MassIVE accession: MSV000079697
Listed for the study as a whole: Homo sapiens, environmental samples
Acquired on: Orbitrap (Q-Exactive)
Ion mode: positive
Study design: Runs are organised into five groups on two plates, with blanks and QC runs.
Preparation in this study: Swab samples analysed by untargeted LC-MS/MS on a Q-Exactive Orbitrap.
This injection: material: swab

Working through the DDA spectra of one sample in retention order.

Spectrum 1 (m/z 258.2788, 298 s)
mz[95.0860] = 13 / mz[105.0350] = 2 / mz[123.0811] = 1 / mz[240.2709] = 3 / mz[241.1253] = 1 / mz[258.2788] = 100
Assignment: The ion is C16H36NO+.
Peak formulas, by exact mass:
  258.2788 = C16H36NO+ (precursor)
  95.0860 = C7H11+ (C9H25NO lost)

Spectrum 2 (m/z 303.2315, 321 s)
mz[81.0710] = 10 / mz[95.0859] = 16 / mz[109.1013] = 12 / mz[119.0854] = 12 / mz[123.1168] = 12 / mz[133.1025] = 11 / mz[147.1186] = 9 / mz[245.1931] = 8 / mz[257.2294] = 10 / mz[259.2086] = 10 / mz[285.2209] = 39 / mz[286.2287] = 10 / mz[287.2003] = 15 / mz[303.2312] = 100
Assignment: The ion is C20H31O2+.
Peak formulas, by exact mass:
  303.2312 = C20H31O2+ (precursor)
  287.2003 = C19H27O2+ (CH4 lost)
  286.2287 = C20H30O+•
  285.2209 = C20H29O+ (H2O lost)
  133.1025 = C10H13+ (C10H18O2 lost)
  123.1168 = C9H15+ (C11H16O2 lost)
  119.0854 = C9H11+ (C11H20O2 lost)
  109.1013 = C8H13+ (C12H18O2 lost)
  95.0859 = C7H11+
  81.0710 = C6H9+

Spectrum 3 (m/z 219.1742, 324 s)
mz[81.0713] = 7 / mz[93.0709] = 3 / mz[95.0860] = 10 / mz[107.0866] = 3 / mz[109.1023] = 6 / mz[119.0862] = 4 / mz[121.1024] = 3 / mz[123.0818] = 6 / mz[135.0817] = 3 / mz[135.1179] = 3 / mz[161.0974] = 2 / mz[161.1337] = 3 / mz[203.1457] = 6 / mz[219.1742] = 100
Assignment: The ion is C15H23O+.
Peak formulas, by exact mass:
  219.1742 = C15H23O+ (precursor)
  161.1337 = C12H17+ (C3H6O lost)
  161.0974 = C11H13O+ (C4H10 lost)
  135.1179 = C10H15+ (C5H8O lost)
  135.0817 = C9H11O+ (C6H12 lost)
  123.0818 = C8H11O+ (C7H12 lost)
  121.1024 = C9H13+ (C6H10O lost)
  119.0862 = C9H11+ (C6H12O lost)
  109.1023 = C8H13+ (C7H10O lost)
  107.0866 = C8H11+ (C7H12O lost)
  95.0860 = C7H11+ (C8H12O lost)
  93.0709 = C7H9+ (C8H14O lost)

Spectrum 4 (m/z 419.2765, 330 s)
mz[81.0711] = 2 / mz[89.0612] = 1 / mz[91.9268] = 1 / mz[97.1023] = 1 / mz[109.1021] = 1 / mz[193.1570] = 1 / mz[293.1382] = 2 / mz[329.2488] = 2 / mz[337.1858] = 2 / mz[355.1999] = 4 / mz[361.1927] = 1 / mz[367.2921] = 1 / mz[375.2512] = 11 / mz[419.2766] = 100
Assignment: Ion C23H40NaO5+, likely [M+Na]+ of C23H40O5; structure open. Another ion of the same compound would help confirm this.
Peak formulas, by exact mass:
  419.2766 = C23H40NaO5+ (precursor)
  375.2512 = C21H36NaO4+ (C2H4O lost)
  329.2488 = C22H33O2+ (CH7NaO3 lost)
  193.1570 = C11H22NaO+
  109.1021 = C8H13+
  97.1023 = C7H13+

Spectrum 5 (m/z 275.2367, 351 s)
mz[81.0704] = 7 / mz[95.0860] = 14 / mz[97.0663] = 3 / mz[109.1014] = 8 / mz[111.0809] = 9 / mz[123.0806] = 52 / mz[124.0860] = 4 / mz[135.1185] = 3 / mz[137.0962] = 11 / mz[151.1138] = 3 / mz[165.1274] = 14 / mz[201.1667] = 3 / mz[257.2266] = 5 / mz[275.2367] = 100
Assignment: Ion C19H31O+, likely [M+H]+ of C19H30O; structure open.
Candidates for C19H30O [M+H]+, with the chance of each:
  C=C1C(=O)CCC2C1(C)CCC1C(C)(C)CCCC12C (0.07)
  CC12CCC3C(CCC4CCCCC43C)C1CC=C2O (0.06)
  CC12CCCC1C1CCC3CCC=C(O)C3(C)C1CC2 (0.05)
  CCC1=C2CCC3C(C)(C)CCCC3(C)C2CCC1=O (0.03)
  something else (0.79)
Peak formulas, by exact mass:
  275.2367 = C19H31O+ (precursor)
  257.2266 = C19H29+ (H2O lost)
  165.1274 = C11H17O+ (C8H14 lost)
  137.0962 = C9H13O+ (C10H18 lost)
  123.0806 = C8H11O+ (C11H20 lost)
  111.0809 = C7H11O+ (C12H20 lost)
  109.1014 = C8H13+ (C11H18O lost)
  95.0860 = C7H11+ (C12H20O lost)
  81.0704 = C6H9+ (C13H22O lost)
